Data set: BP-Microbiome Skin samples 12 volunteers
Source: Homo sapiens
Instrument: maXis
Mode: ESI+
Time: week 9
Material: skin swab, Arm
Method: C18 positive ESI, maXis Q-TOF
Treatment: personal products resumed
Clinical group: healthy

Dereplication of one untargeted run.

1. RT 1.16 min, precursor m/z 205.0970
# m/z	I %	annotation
96.059	2
117.056	2
118.068	2
118.984	2
129.917	2
132.080	5	C9H10N+ (C2H3NO2 lost)
144.081	3	C10H10N+ (CH3NO2 lost)
146.060	16	C9H8NO+ (C2H5NO lost)
147.066	5
159.090	3	C10H11N2+ (CH2O2 lost)
160.070	2
170.061	3	C11H8NO+ (H2O + NH3 lost)
170.120	2
187.092	1
188.070	100	C11H10NO2+ (NH3 lost)
188.130	2
189.075	10
205.096	20	C11H13N2O2+ (precursor)
Annotation?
[M+H]+ of C11H12N2O2. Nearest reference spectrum Tryptophan, NC(Cc1c[nH]c2ccccc12)C(=O)O; the fit is partial, so an isomer is as likely. Could also be O=C(O)CNCc1c[nH]c2ccccc12. Compound class: Organoheterocyclic compounds > Indoles and derivatives.

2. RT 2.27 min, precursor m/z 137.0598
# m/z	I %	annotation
79.016	27	C5H3O+ (C3H6O lost)
91.055	26	C7H7+ (CH2O2 lost)
121.031	22
122.038	23
137.060	100	C8H9O2+ (precursor)
What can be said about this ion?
Ion C8H9O2+, likely [M+H]+ of C8H8O2; structure open.
Candidates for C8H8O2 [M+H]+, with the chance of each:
- 4% 1,3-dimethoxycyclohexa-1,3-dien-5-yne, COc1c#ccc(OC)c1
- 4% 1-(oxepin-2-yl)ethanone, CC(=O)C1=CC=CC=CO1
- 4% 5-methyl-2H-furo[2,3-c]pyran, CC1=CC2=CCOC2=CO1
- 88% other

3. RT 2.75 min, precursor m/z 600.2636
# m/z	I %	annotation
163.074	6	C10H11O2+
165.889	6
187.077	6
189.093	10
204.082	10	C15H10N+
205.084	6
219.098	6
249.112	100	C14H17O4+
250.112	26
251.119	9
267.123	33	C14H19O5+
268.124	9
290.094	6	C22H12N+
354.095	6
364.176	7	C19H26NO6+
367.171	6
370.057	6
538.058	6
What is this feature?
Ion C28H42NO13+, likely [M+NH4]+ of C28H38O13; structure open. Likely class: Lignan glycosides.
Candidates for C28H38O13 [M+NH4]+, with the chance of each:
- 30% Lyoniresinol 9'-glucoside, COc1cc(C2c3c(cc(OC)c(O)c3OC)CC(CO)C2COC2OC(CO)C(O)C(O)C2O)cc(OC)c1O
- 11% COc1cc(C2c3cc(OC)c(OC4OC(CO)C(O)C(O)C4O)c(OC)c3CC(CO)C2CO)cc(OC)c1O
- 6% COc1cc(C2c3c(cc(OC)c(OC)c3O)CC(CO)C2COC2OC(CO)C(O)C(O)C2O)cc(OC)c1O
- 5% Lyoniresinol 9-glucoside, COc1cc(C2c3c(cc(OC)c(O)c3OC)CC(COC3OC(CO)C(O)C(O)C3O)C2CO)cc(OC)c1O
- 5% COc1cc(C2c3cc(OC)c(OC)c(O)c3CC(CO)C2CO)cc(OC)c1OC1OC(CO)C(O)C(O)C1O
- 43% other
